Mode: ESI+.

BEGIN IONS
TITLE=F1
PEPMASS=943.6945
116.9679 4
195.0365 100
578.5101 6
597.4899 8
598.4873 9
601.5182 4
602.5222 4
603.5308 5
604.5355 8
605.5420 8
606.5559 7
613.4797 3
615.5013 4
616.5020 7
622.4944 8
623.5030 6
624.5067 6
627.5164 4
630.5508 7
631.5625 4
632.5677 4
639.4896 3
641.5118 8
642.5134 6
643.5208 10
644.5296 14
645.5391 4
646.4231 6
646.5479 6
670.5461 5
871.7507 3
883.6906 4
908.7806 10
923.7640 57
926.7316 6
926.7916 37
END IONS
Unknown. RT = 586 s

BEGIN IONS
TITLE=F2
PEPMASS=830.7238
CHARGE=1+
261.2209 3 C18H29O+
263.2366 2 C18H31O+
284.2950 1 C18H38NO+
311.2572 2 C19H35O3+
337.2726 2 C21H37O3+
509.4533 4
519.4349 5
521.4503 5
531.4387 10 C34H59O4+
533.4553 32 C34H61O4+
535.4700 29 C34H63O4+
537.4837 1
543.4395 2 C35H59O4+
545.4543 12 C35H61O4+
547.4685 9
548.5376 11 C36H70NO2+
549.4843 2
550.5530 4 C36H72NO2+
557.4552 6 C36H61O4+
559.4692 17
561.4855 8 C36H65O4+
566.5486 4 C36H72NO3+
568.5637 2 C36H74NO3+
571.4699 18 C37H63O4+
573.4848 22
575.4988 6
585.4853 10 C38H65O4+
587.4993 5
599.5015 13 C39H67O4+
601.5139 10
613.5153 3
795.6844 4 C52H91O5+ (loss of H2O + NH3)
812.7828 7
813.6930 20 C52H93O6+ (loss of NH3)
828.0817 2
830.7194 100 C52H96NO6+ (precursor)
END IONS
Ion formula C52H96NO6+; adduct and structure open. Class: Glycerolipids. RT = 587 s

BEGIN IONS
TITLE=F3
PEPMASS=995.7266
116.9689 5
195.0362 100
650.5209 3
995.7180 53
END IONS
Unassigned. RT = 593 s

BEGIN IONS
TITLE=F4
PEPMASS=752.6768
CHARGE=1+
183.1740 3
211.2051 2
265.2519 3
439.3782 3
453.3938 73 C28H53O4+
465.3937 14 C29H53O4+
467.4092 38 C29H55O4+
479.4091 60 C30H55O4+
481.4244 45 C30H57O4+
493.4247 81 C31H57O4+
495.4399 9 C31H59O4+
507.4404 74 C32H59O4+
509.4557 27 C32H61O4+
521.4561 40 C33H61O4+
523.4713 6 C33H63O4+
535.4712 100 C34H63O4+
537.4875 15 C34H65O4+
549.4869 30 C35H65O4+
563.5029 55 C36H67O4+ (loss of C10H23NO2)
565.5174 3
577.5187 17 C37H69O4+ (loss of C9H21NO2)
591.5345 3
735.6473 5 C46H87O6+ (loss of NH3)
750.2867 4
752.6741 67 C46H90NO6+ (precursor)
END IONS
Lipid: TG 43:1 (C46H86O6, [M+NH4]+). RT = 574 s

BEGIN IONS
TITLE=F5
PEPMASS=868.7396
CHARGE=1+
121.1028 3
133.1026 2
135.1181 3
149.1333 3
161.1333 3
163.1490 2
237.2220 3
243.2118 5 C18H27+
259.2063 4 C18H27O+
261.2221 16 C18H29O+
263.2377 5 C18H31O+
311.2589 5 C19H35O3+
313.2729 4 C19H37O3+
317.2484 6 C21H33O2+
335.2588 4 C21H35O3+
337.2744 8 C21H37O3+
339.2899 3
519.4402 11 C33H59O4+
521.4549 12 C33H61O4+
545.4559 5 C35H61O4+
547.4716 17 C35H63O4+
569.4555 25 C37H61O4+
571.4700 79 C37H63O4+
573.4855 100 C37H65O4+
575.5010 23 C37H67O4+
595.4706 59 C39H63O4+
597.4855 73 C39H65O4+
599.5015 34 C39H67O4+
601.5176 11 C39H69O4+
623.5023 10 C41H67O4+
625.5187 5 C41H69O4+
651.5336 13 C43H71O4+
833.7004 16 C55H93O5+ (loss of H2O + NH3)
851.7093 74 C55H95O6+ (loss of NH3)
865.9800 6
868.7357 65 C55H98NO6+ (precursor)
END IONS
Level 3: TG 52:6 | C55H94O6 | [M+NH4]+. RT = 585 s

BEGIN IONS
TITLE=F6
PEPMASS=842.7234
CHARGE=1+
121.1023 3
123.1178 3
135.1176 4
149.1330 3
161.1329 3
163.1484 3
211.2056 5 C14H27O+
243.2110 6 C18H27+
245.2264 4
261.2213 22 C18H29O+
263.2370 10 C18H31O+
285.2424 7 C17H33O3+
311.2579 3
317.2477 10 C21H33O2+
319.2634 3
335.2580 4
337.2736 8 C21H37O3+
519.4393 20 C33H59O4+
523.4501 4 C36H59O2+
543.4387 40 C35H59O4+
545.4537 99
547.4691 100
548.4598 4
549.4878 5 C35H65O4+
569.4536 3
571.4693 50 C37H63O4+
573.4855 23 C37H65O4+
575.5005 3
597.4846 100
599.4995 58
601.5163 5 C39H69O4+
625.5173 21 C41H69O4+
807.6838 26 C53H91O5+ (loss of H2O + NH3)
825.6927 73 C53H93O6+ (loss of NH3)
840.0504 8
842.7195 48 C53H96NO6+ (precursor)
END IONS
Lipid: TG 50:5 (C53H92O6, [M+NH4]+). RT = 580 s

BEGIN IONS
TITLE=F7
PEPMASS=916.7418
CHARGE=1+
265.2531 2
279.2328 7 C18H31O2+
575.5042 3
577.5192 6 C37H69O4+
597.4880 3
601.5195 27 C39H69O4+
603.5341 72 C39H71O4+
605.5485 5 C39H73O4+
615.4986 41 C39H67O5+
617.5134 100 C39H69O5+
619.5290 42 C39H71O5+
643.5301 7 C41H71O5+
773.6299 4
881.7593 3
899.7693 47
913.8833 3
END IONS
Tentative composition C59H98NO6+. RT = 573 s

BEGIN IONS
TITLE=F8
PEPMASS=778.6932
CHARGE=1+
183.1745 3
225.2210 2
245.2261 3
263.2371 10 C18H31O+
266.2840 3
284.2946 5 C18H38NO+
302.3055 2
479.4091 38 C30H55O4+
481.4235 98 C30H57O4+
491.4088 15 C31H55O4+
493.4244 21 C31H57O4+
495.4399 5 C31H59O4+
504.5135 5 C34H66NO+
505.4247 43 C32H57O4+
507.4403 29 C32H59O4+
509.4550 2
519.4394 91 C33H59O4+
521.4568 11 C33H61O4+
522.5240 42 C34H68NO2+
533.4557 41 C34H61O4+
535.4716 18 C34H63O4+
540.5342 20 C34H70NO3+
547.4712 35 C35H63O4+
549.4876 7 C35H65O4+
561.4863 100 C36H65O4+
563.5022 15 C36H67O4+
575.5019 38 C37H67O4+
577.5173 5 C37H69O4+
589.5179 21 C38H69O4+ (loss of C10H23NO2)
591.5339 3
603.5342 6 C39H71O4+ (loss of C9H21NO2)
743.6491 3
760.7523 18
761.6647 8 C48H89O6+ (loss of NH3)
776.2209 5
778.6934 46 C48H92NO6+ (precursor)
END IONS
Ion formula C48H92NO6+; adduct and structure open. Class: Glycerolipids. RT = 577 s

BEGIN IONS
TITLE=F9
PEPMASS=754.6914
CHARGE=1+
183.1739 2
211.2056 3
453.3926 6 C28H53O4+
467.4087 25 C29H55O4+
481.4242 98 C30H57O4+
495.4396 88 C31H59O4+
509.4553 100 C32H61O4+
523.4704 26 C33H63O4+
537.4867 91 C34H65O4+
551.5011 7 C35H67O4+
565.5175 9 C36H69O4+ (loss of C10H23NO2)
754.6889 76 C46H92NO6+ (precursor)
END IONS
Level 3: TG 43:0 | C46H88O6 | [M+NH4]+. RT = 589 s

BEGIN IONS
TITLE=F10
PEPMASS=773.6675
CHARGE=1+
243.2102 2 C18H27+
250.2521 1
257.2079 1
261.2206 9 C18H29O+
264.2682 1
285.2424 1 C17H33O3+
313.2738 1 C19H37O3+
317.2475 2 C21H33O2+
443.3903 1 C30H51O2+
465.3922 1 C29H53O4+
467.4104 2 C29H55O4+
471.4184 1 C32H55O2+
489.3916 1 C31H53O4+
489.4840 1
491.4051 2
493.4229 2 C31H57O4+
495.4390 16 C31H59O4+
499.4483 1
517.4244 15 C33H57O4+
519.4396 2 C33H59O4+
521.4555 1
523.4700 1 C33H63O4+
545.4544 10 C35H61O4+
547.4648 1
573.4869 12 C37H65O4+
575.5012 2 C37H67O4+ (loss of C12H22O2)
577.5163 1 C37H69O4+ (loss of C12H20O2)
601.5186 3 C39H69O4+ (loss of C10H20O2)
603.5316 1
755.6515 13 C49H87O5+ (loss of H2O)
771.2227 1
773.6627 100 C49H89O6+ (precursor)
END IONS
C49H89O6+; most likely C49H88O6 as [M+H]+. No structure assigned. Class: Glycerolipids. RT = 577 s

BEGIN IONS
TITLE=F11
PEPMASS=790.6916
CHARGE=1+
95.0873 1
135.1177 1
211.2052 1
233.1903 2 C16H25O+
239.2357 1
243.2109 1
261.2218 3 C18H29O+
263.2368 2 C18H31O+
285.2421 2 C17H33O3+
313.2740 2 C19H37O3+
339.2890 1
467.4106 1
489.3939 4 C31H53O4+
491.4085 23 C31H55O4+
493.4244 35 C31H57O4+
495.4398 24 C31H59O4+
508.5088 1
517.4243 43 C33H57O4+
519.4397 18 C33H59O4+
521.4546 13 C33H61O4+
523.4711 39 C33H63O4+
545.4551 26 C35H61O4+
547.4712 8 C35H63O4+
549.4861 11 C35H65O4+
551.5005 1
573.4863 28 C37H65O4+
575.5021 21 C37H67O4+
577.5179 13 C37H69O4+
601.5176 12 C39H69O4+ (loss of C10H23NO2)
603.5331 8 C39H71O4+ (loss of C10H21NO2)
605.5507 3 C39H73O4+ (loss of C10H19NO2)
755.6537 3 C49H87O5+ (loss of H2O + NH3)
772.7515 2
773.6644 13 C49H89O6+ (loss of NH3)
788.1772 2
790.6890 100 C49H92NO6+ (precursor)
END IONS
Level 3: TG 46:3 | C49H88O6 | [M+NH4]+. Only the total of carbons and double bonds is known. RT = 582 s

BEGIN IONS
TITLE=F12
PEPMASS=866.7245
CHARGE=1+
259.2060 2
261.2217 2
263.2370 2
269.2266 2
283.2268 2
285.2220 2
287.2363 3 C20H31O+
311.2579 2
313.2589 2
335.2578 2
337.2739 5 C21H37O3+
519.4412 11 C33H59O4+
523.4720 3 C33H63O4+
545.4563 38 C35H61O4+
547.4717 20 C35H63O4+
551.5032 34 C35H67O4+
565.4820 14 C35H65O5+
567.4398 5 C37H59O4+
569.4561 31 C37H61O4+
571.4724 27 C37H63O4+
573.4869 21 C37H65O4+
575.5001 2
577.5190 3 C37H69O4+
579.5309 5
592.4996 3
593.5133 68 C37H69O5+
595.4720 17 C39H63O4+
597.4871 10 C39H65O4+
599.5034 13 C39H67O4+
621.5443 7 C39H73O5+
623.5040 9 C41H67O4+
649.5183 9 C43H69O4+
831.6874 5 C55H91O5+ (loss of H2O + NH3)
849.6971 41 C55H93O6+ (loss of NH3)
863.9805 4
866.7256 100 C55H96NO6+ (precursor)
END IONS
triacylglycerol; TG 52:7; C55H92O6; [M+NH4]+. Sum composition; the individual chains are not resolved. RT = 575 s

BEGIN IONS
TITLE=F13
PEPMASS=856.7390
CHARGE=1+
261.2212 3 C18H29O+
262.2530 1 C18H32N+
263.2363 2 C18H31O+
287.2373 2 C20H31O+
299.2577 2 C18H35O3+
337.2740 4 C21H37O3+
339.2894 2 C21H39O3+
509.4563 3 C32H61O4+
535.4714 20 C34H63O4+
537.4860 2 C34H65O4+
545.4532 2
547.4674 4
549.4832 2
557.4551 7 C36H61O4+
559.4709 30 C36H63O4+
561.4865 26 C36H65O4+
563.5015 5 C36H67O4+
569.4553 1 C37H61O4+
571.4696 6 C37H63O4+
573.4846 5
575.5012 3 C37H67O4+
583.4684 6
585.4857 6 C38H65O4+
587.5014 2 C38H67O4+
589.5170 1
597.4860 23 C39H65O4+
599.5011 28 C39H67O4+
601.5156 10
611.5019 3 C40H67O4+
617.5131 1 C39H69O5+
625.5161 2 C41H69O4+
821.6997 3 C54H93O5+ (loss of H2O + NH3)
838.7986 7
839.7109 24 C54H95O6+ (loss of NH3)
854.0217 1
856.7366 100 C54H98NO6+ (precursor)
END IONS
Level 3: TG 51:5 | C54H94O6 | [M+NH4]+. RT = 592 s

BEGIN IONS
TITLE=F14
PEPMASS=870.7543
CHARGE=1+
121.1030 3
123.1187 3
135.1182 4
149.1339 3
163.1493 3
237.2222 5 C16H29O+
243.2115 5 C18H27+
245.2270 6 C18H29+
261.2219 21 C18H29O+
263.2373 14 C18H31O+
311.2585 7 C19H35O3+
313.2742 6 C19H37O3+
317.2486 8 C21H33O2+
319.2636 4 C21H35O2+
337.2740 12 C21H37O3+
339.2895 4
523.4511 4
525.4673 3
547.4707 12 C35H63O4+
571.4688 56
573.4847 100
574.2781 4
574.5024 21 C33H68NO6+
574.8824 5
575.0714 4
575.4982 73
576.5388 6 C37H70NO3+
577.5104 4
597.4836 72
599.4993 92
601.5142 30
625.5176 8 C41H69O4+
835.7136 30 C55H95O5+ (loss of H2O + NH3)
853.7219 87
867.9896 9
870.7484 47 C55H100NO6+ (precursor)
END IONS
Formula only (level 4): ion C55H100NO6+; adduct uncertain. RT = 595 s

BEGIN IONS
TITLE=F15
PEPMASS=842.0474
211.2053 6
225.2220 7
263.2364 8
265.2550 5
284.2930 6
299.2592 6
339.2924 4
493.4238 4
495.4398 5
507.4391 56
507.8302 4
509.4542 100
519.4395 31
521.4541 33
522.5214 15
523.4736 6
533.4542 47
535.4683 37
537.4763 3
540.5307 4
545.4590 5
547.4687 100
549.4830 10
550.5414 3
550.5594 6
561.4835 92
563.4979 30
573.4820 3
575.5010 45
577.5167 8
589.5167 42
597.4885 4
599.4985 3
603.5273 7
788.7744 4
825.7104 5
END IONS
Unassigned. RT = 595 s

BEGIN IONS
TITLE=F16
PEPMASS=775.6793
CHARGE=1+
183.1734 1
211.2054 1
239.2340 1
245.2255 1
257.2107 1
263.2351 2
285.2459 2
313.2763 1
445.3999 1
467.4075 2 C29H55O4+
481.4217 6
491.4099 1
493.4234 9 C31H57O4+
494.5294 1
495.4402 35 C31H59O4+
495.5196 1
501.4626 1
509.4521 7
519.4380 17
521.4559 5 C33H61O4+
523.4703 3 C33H63O4+
537.4829 6
547.4705 11 C35H63O4+
549.4894 3 C35H65O4+
565.5129 1
575.5039 18 C37H67O4+
577.5191 4 C37H69O4+ (loss of C12H22O2)
603.5328 3 C39H71O4+ (loss of C10H20O2)
757.6682 10 C49H89O5+ (loss of H2O)
775.6768 100 C49H91O6+ (precursor)
END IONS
C49H91O6+; most likely C49H90O6 as [M+H]+. No structure assigned. Class: Glycerolipids. RT = 589 s

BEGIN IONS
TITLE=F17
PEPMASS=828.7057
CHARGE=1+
284.2946 3 C18H38NO+
481.4241 4 C30H57O4+
507.4395 7 C32H59O4+
519.4373 3
522.5238 8 C34H68NO2+
528.5127 4 C36H66NO+
529.4244 4 C34H57O4+
531.4402 17 C34H59O4+
533.4559 17 C34H61O4+
535.4720 6 C34H63O4+
540.5330 3 C34H70NO3+
541.4232 3 C35H57O4+
543.4408 3 C35H59O4+
545.4547 3 C35H61O4+
546.5244 29 C36H68NO2+
547.4706 4 C35H63O4+
548.5396 20 C36H70NO2+
557.4576 5 C36H61O4+
559.4728 3 C36H63O4+
561.4870 3 C36H65O4+
564.5349 10 C36H70NO3+
566.5499 7 C36H72NO3+
569.4560 8 C37H61O4+
571.4714 8 C37H63O4+
573.4866 4 C37H65O4+
583.4716 4 C38H63O4+
585.4876 3 C38H65O4+
597.4864 9 C39H65O4+
599.5034 8 C39H67O4+
605.5420 3 C38H71NO4+•
611.5024 4 C40H67O4+
793.6667 2 C52H89O5+ (loss of H2O + NH3)
810.7687 27
811.6805 19 C52H91O6+ (loss of NH3)
821.6596 11
828.7114 100 C52H94NO6+ (precursor)
END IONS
Ion formula C52H94NO6+; adduct and structure open. Class: Glycerolipids. RT = 575 s

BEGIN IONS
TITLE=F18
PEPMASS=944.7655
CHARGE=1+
195.0352 1
263.2364 1
279.2310 1
293.2266 1
311.2371 1 C22H31O+
313.2535 1
337.2726 2 C21H37O3+
597.4850 6 C39H65O4+
599.5016 23 C39H67O4+
601.5179 2 C39H69O4+
603.5313 7
605.5483 3 C39H73O4+
615.4957 3 C39H67O5+
617.5117 15 C39H69O5+
619.5265 2
621.4852 1
623.5010 5 C41H67O4+
625.5168 3 C41H69O4+
627.5287 1
629.5477 3 C41H73O4+
631.5634 13 C41H75O4+
643.5272 6 C41H71O5+
645.4869 1
645.5430 16 C41H73O5+
647.5017 13 C43H67O4+
647.5579 5 C41H75O5+
649.5178 3 C43H69O4+
651.5318 1
671.5586 1
909.7259 1
909.7826 1
927.7941 16
941.7847 1
944.7741 100 C61H102NO6+ (precursor)
END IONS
[M+NH4]+ of TG 58:10, C61H98O6 (rule-based lipid annotation). RT = 588 s

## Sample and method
Sample origin: Homo sapiens
Material: white subcutaneous adipose tissue
Method: QTOF positive mode
Title: Metabolomics Workbench ST000662 - GNPS - Lipidomics of hormone-sensitive lipase variants
Accession: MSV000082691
